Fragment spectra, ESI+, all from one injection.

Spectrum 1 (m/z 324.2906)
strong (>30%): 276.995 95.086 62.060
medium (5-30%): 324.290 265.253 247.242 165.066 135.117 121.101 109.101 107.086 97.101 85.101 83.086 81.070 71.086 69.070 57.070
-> Level 3: NAE 18:2 | C20H37NO2 | [M+H]+. Observed at 41 s.
Peaks:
  m/z 324.290 C20H38NO2+ precursor
  m/z 265.253 C18H33O+
  m/z 247.242 C18H31+
  m/z 135.117 C10H15+
  m/z 121.101 C9H13+
  m/z 109.101 C8H13+
  m/z 107.086 C8H11+
  m/z 97.101 C7H13+
  m/z 95.086 C7H11+
  m/z 85.101 C6H13+
  m/z 83.086 C6H11+
  m/z 81.070 C6H9+
  m/z 71.086 C5H11+
  m/z 69.070 C5H9+
  m/z 62.060 C2H8NO+
  m/z 57.070 C4H9+

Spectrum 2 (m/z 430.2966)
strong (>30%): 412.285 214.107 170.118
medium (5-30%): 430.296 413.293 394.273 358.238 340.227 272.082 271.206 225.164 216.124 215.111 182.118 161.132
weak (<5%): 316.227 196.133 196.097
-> [M+H]+ of C26H39NO4; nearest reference CCC(C)c1c(O)c(C(=O)C2C3C(C)CC(C)CC3C=CC2C2(C)OC2C)c(O)n1C, or a close isomer. Observed at 41 s.
Peaks:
  m/z 430.296 C26H40NO4+ precursor
  m/z 412.285 C26H38NO3+
  m/z 394.273 C26H36NO2+
  m/z 358.238 C22H32NO3+
  m/z 340.227 C22H30NO2+
  m/z 316.227 C20H30NO2+
  m/z 225.164 C17H21+
  m/z 214.107 C10H16NO4+
  m/z 196.133 C11H18NO2+
  m/z 196.097 C10H14NO3+
  m/z 182.118 C10H16NO2+
  m/z 170.118 C9H16NO2+
  m/z 161.132 C12H17+

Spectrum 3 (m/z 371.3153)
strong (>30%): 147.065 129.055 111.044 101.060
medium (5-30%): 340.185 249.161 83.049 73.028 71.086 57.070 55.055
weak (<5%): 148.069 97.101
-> C22H42O4, [M+H]+: Di(2-ethylhexyl) adipate or an isomer (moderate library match). CCCCC(CC)COC(=O)CCCCC(=O)OCC(CC)CCCC. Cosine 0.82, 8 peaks. Observed at 44 s.
Peaks:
  m/z 147.065 C6H11O4+
  m/z 129.055 C6H9O3+
  m/z 111.044 C6H7O2+
  m/z 101.060 C5H9O2+
  m/z 83.049 C5H7O+
  m/z 71.086 C5H11+
  m/z 57.070 C4H9+
  m/z 55.055 C4H7+

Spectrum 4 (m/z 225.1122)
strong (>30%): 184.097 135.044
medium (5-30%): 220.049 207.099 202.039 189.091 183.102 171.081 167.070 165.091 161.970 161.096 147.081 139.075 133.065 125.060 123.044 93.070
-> Likely formula C12H16O4 ([M+H]+, ion C12H17O4+). Estimated probability 0.97. Observed at 45 s.
Peaks:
  m/z 189.091 C12H13O2+
  m/z 183.102 C10H15O3+
  m/z 171.081 C12H11O+
  m/z 167.070 C9H11O3+
  m/z 165.091 C10H13O2+
  m/z 161.096 C11H13O+
  m/z 147.081 C10H11O+
  m/z 139.075 C8H11O2+
  m/z 135.044 C8H7O2+
  m/z 133.065 C9H9O+
  m/z 125.060 C7H9O2+
  m/z 123.044 C7H7O2+
  m/z 93.070 C7H9+

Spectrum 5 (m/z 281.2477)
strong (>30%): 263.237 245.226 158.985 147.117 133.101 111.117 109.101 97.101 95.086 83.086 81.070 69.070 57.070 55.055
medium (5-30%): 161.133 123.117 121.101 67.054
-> Composition C18H33O2+; not identified further. Estimated probability 1.00. Observed at 45 s.
Peaks:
  m/z 263.237 C18H31O+
  m/z 245.226 C18H29+
  m/z 147.117 C11H15+
  m/z 133.101 C10H13+
  m/z 123.117 C9H15+
  m/z 121.101 C9H13+
  m/z 111.117 C8H15+
  m/z 109.101 C8H13+
  m/z 97.101 C7H13+
  m/z 95.086 C7H11+
  m/z 83.086 C6H11+
  m/z 81.070 C6H9+
  m/z 69.070 C5H9+
  m/z 67.054 C5H7+
  m/z 57.070 C4H9+
  m/z 55.055 C4H7+

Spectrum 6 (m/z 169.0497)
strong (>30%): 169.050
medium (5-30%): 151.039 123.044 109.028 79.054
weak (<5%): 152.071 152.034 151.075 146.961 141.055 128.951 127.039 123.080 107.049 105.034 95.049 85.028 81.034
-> Composition C8H9O4+; not identified further. Estimated probability 1.00. Observed at 46 s.
Peaks:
  m/z 169.050 C8H9O4+ precursor
  m/z 151.039 C8H7O3+
  m/z 141.055 C7H9O3+
  m/z 127.039 C6H7O3+
  m/z 123.044 C7H7O2+
  m/z 109.028 C6H5O2+
  m/z 107.049 C7H7O+
  m/z 105.034 C7H5O+
  m/z 95.049 C6H7O+
  m/z 85.028 C4H5O2+
  m/z 81.034 C5H5O+
  m/z 79.054 C6H7+

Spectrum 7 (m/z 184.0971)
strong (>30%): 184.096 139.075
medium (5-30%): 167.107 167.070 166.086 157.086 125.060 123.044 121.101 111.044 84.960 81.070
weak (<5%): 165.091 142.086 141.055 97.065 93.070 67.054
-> Composition C9H14NO3+; not identified further. Estimated probability 1.00. Observed at 47 s.
Peaks:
  m/z 184.096 C9H14NO3+ precursor
  m/z 167.070 C9H11O3+
  m/z 166.086 C9H12NO2+
  m/z 157.086 C8H13O3+
  m/z 142.086 C7H12NO2+
  m/z 141.055 C7H9O3+
  m/z 139.075 C8H11O2+
  m/z 125.060 C7H9O2+
  m/z 123.044 C7H7O2+
  m/z 111.044 C6H7O2+
  m/z 97.065 C6H9O+
  m/z 93.070 C7H9+
  m/z 81.070 C6H9+
  m/z 67.054 C5H7+

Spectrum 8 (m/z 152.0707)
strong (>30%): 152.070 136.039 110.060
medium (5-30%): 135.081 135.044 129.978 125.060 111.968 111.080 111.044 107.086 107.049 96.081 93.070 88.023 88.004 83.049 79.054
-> Composition C8H10NO2+; not identified further. Estimated probability 1.00. Observed at 48 s.
Peaks:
  m/z 152.070 C8H10NO2+ precursor
  m/z 136.039 C7H6NO2+
  m/z 135.044 C8H7O2+
  m/z 125.060 C7H9O2+
  m/z 111.044 C6H7O2+
  m/z 110.060 C6H8NO+
  m/z 107.049 C7H7O+
  m/z 96.081 C6H10N+
  m/z 93.070 C7H9+
  m/z 83.049 C5H7O+
  m/z 79.054 C6H7+

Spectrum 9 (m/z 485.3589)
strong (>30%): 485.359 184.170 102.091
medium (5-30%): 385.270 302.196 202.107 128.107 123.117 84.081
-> Likely formula C26H48N2O6 ([M+H]+, ion C26H49N2O6+). Estimated probability 0.98. Observed at 54 s.
Chance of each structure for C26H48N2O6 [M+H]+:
  0.49 CC1(C)CC(OC(=O)CCC(=O)OC2CC(C)(C)N(CCO)C(C)(C)C2)CC(C)(C)N1CCO
  0.05 CCON1C(C)(C)CC(OC(=O)CCC(=O)OC2CC(C)(C)N(OCC)C(C)(C)C2)CC1(C)C
  0.46 something else
Peaks:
  m/z 485.359 C26H49N2O6+ precursor
  m/z 385.270 C20H37N2O5+
  m/z 302.196 C15H28NO5+
  m/z 202.107 C9H16NO4+
  m/z 184.170 C11H22NO+
  m/z 128.107 C7H14NO+
  m/z 123.117 C9H15+
  m/z 102.091 C5H12NO+
  m/z 84.081 C5H10N+

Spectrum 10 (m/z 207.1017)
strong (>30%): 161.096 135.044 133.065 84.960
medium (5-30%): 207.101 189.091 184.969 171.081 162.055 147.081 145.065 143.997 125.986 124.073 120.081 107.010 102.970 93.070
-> Composition C12H15O3+; not identified further. Estimated probability 0.99. Observed at 54 s.
Peaks:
  m/z 207.101 C12H15O3+ precursor
  m/z 189.091 C12H13O2+
  m/z 171.081 C12H11O+
  m/z 161.096 C11H13O+
  m/z 147.081 C10H11O+
  m/z 145.065 C10H9O+
  m/z 135.044 C8H7O2+
  m/z 133.065 C9H9O+
  m/z 93.070 C7H9+

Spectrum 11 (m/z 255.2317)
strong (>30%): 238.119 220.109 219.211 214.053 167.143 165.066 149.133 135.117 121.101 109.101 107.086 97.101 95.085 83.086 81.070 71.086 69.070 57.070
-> Composition C16H31O2+; not identified further. Estimated probability 1.00. Observed at 64 s.
Peaks:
  m/z 219.211 C16H27+
  m/z 167.143 C11H19O+
  m/z 135.117 C10H15+
  m/z 121.101 C9H13+
  m/z 109.101 C8H13+
  m/z 107.086 C8H11+
  m/z 97.101 C7H13+
  m/z 95.085 C7H11+
  m/z 83.086 C6H11+
  m/z 81.070 C6H9+
  m/z 71.086 C5H11+
  m/z 69.070 C5H9+
  m/z 57.070 C4H9+

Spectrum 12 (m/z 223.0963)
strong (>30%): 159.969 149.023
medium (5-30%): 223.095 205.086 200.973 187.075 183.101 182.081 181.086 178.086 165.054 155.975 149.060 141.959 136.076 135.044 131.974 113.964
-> Likely formula C12H14O4 ([M+H]+, ion C12H15O4+). Estimated probability 0.96. Observed at 64 s.
Peaks:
  m/z 223.095 C12H15O4+ precursor
  m/z 205.086 C12H13O3+
  m/z 187.075 C12H11O2+
  m/z 181.086 C10H13O3+
  m/z 165.054 C9H9O3+
  m/z 149.060 C9H9O2+
  m/z 149.023 C8H5O3+
  m/z 135.044 C8H7O2+

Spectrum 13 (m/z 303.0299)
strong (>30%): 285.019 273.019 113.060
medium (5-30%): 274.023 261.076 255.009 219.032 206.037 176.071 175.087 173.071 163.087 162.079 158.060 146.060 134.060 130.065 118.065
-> Likely formula C12H12Cl2N2O3 ([M+H]+, ion C12H13Cl2N2O3+). Estimated probability 0.92. Observed at 65 s.
Peaks:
  m/z 285.019 C12H11Cl2N2O2+
  m/z 273.019 C11H11Cl2N2O2+
  m/z 255.009 C11H9Cl2N2O+
  m/z 219.032 C11H8ClN2O+
  m/z 206.037 C11H9ClNO+
  m/z 176.071 C10H10NO2+
  m/z 175.087 C10H11N2O+
  m/z 173.071 C10H9N2O+
  m/z 163.087 C9H11N2O+
  m/z 162.079 C9H10N2O+•
  m/z 158.060 C10H8NO+
  m/z 146.060 C9H8NO+
  m/z 134.060 C8H8NO+
  m/z 130.065 C9H8N+
  m/z 118.065 C8H8N+
  m/z 113.060 C6H9O2+

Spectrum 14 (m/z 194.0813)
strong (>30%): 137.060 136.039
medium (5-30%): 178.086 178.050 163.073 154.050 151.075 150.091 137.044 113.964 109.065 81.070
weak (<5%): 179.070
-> Composition C10H12NO3+; not identified further. Estimated probability 0.99. Observed at 66 s.
Peaks:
  m/z 178.050 C9H8NO3+
  m/z 154.050 C7H8NO3+
  m/z 151.075 C9H11O2+
  m/z 150.091 C9H12NO+
  m/z 137.060 C8H9O2+
  m/z 136.039 C7H6NO2+
  m/z 109.065 C7H9O+
  m/z 81.070 C6H9+

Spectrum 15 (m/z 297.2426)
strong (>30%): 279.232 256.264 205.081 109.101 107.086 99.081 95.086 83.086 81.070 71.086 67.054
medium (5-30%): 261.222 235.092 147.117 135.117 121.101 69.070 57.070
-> Composition C18H33O3+; not identified further. Estimated probability 1.00. Observed at 66 s.
Peaks:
  m/z 279.232 C18H31O2+
  m/z 261.222 C18H29O+
  m/z 147.117 C11H15+
  m/z 135.117 C10H15+
  m/z 121.101 C9H13+
  m/z 109.101 C8H13+
  m/z 107.086 C8H11+
  m/z 99.081 C6H11O+
  m/z 95.086 C7H11+
  m/z 83.086 C6H11+
  m/z 81.070 C6H9+
  m/z 71.086 C5H11+
  m/z 69.070 C5H9+
  m/z 67.054 C5H7+
  m/z 57.070 C4H9+

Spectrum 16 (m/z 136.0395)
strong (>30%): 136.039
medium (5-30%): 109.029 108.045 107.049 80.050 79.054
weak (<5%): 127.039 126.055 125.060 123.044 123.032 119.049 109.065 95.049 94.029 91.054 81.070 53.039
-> Composition C7H6NO2+; not identified further. Estimated probability 0.98. Observed at 68 s.
Peaks:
  m/z 136.039 C7H6NO2+ precursor
  m/z 123.032 C6H5NO2+•
  m/z 109.029 C6H5O2+
  m/z 108.045 C6H6NO+
  m/z 94.029 C5H4NO+
  m/z 80.050 C5H6N+
  m/z 53.039 C4H5+

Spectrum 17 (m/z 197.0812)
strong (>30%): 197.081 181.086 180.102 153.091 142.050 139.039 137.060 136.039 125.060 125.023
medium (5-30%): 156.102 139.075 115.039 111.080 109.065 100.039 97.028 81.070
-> Composition C10H13O4+; not identified further. Estimated probability 0.99. Observed at 69 s.
Peaks:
  m/z 197.081 C10H13O4+ precursor
  m/z 153.091 C9H13O2+
  m/z 139.075 C8H11O2+
  m/z 139.039 C7H7O3+
  m/z 137.060 C8H9O2+
  m/z 125.060 C7H9O2+
  m/z 125.023 C6H5O3+
  m/z 115.039 C5H7O3+
  m/z 111.080 C7H11O+
  m/z 109.065 C7H9O+
  m/z 97.028 C5H5O2+
  m/z 81.070 C6H9+

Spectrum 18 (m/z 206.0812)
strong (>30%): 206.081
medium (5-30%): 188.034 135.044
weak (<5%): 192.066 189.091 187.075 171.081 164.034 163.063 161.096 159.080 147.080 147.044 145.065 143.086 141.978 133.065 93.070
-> Composition C11H12NO3+; not identified further. Estimated probability 0.99. Observed at 70 s.
Peaks:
  m/z 206.081 C11H12NO3+ precursor
  m/z 192.066 C10H10NO3+
  m/z 164.034 C8H6NO3+
  m/z 163.063 C9H9NO2+•
  m/z 147.080 C10H11O+
  m/z 147.044 C9H7O2+
  m/z 145.065 C10H9O+
  m/z 135.044 C8H7O2+
  m/z 133.065 C9H9O+
  m/z 93.070 C7H9+

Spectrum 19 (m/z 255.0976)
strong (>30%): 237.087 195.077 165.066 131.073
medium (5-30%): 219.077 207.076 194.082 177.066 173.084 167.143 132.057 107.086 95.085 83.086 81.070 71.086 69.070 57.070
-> Composition C11H15N2O5+; not identified further. Estimated probability 1.00. Observed at 72 s.
Peaks:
  m/z 237.087 C11H13N2O4+
  m/z 219.077 C11H11N2O3+
  m/z 207.076 C10H11N2O3+
  m/z 195.077 C9H11N2O3+
  m/z 194.082 C10H12NO3+
  m/z 177.066 C9H9N2O2+
  m/z 165.066 C8H9N2O2+
  m/z 131.073 C9H9N+•
  m/z 107.086 C8H11+
  m/z 95.085 C7H11+
  m/z 83.086 C6H11+
  m/z 81.070 C6H9+
  m/z 71.086 C5H11+
  m/z 69.070 C5H9+
  m/z 57.070 C4H9+

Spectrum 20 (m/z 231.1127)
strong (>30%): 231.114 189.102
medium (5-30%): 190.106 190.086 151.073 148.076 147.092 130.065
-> Likely formula C13H14N2O2 ([M+H]+, ion C13H15N2O2+). Likely class: Indoles and derivatives. Estimated probability 0.93. Observed at 79 s.
Peaks:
  m/z 231.114 C13H15N2O2+ precursor
  m/z 190.086 C11H12NO2+
  m/z 189.102 C11H13N2O+
  m/z 148.076 C9H10NO+
  m/z 147.092 C9H11N2+
  m/z 130.065 C9H8N+

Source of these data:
Species: Alternaria
MS platform: Q Exactive
Study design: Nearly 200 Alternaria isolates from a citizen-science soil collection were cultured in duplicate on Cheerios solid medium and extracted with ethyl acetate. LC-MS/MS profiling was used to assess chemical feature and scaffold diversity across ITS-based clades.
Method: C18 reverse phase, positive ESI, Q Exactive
Material: fungal culture extract
Time: 3 weeks
Extract: ethyl acetate
Project: Chemical and Genetic Fungal Diversity
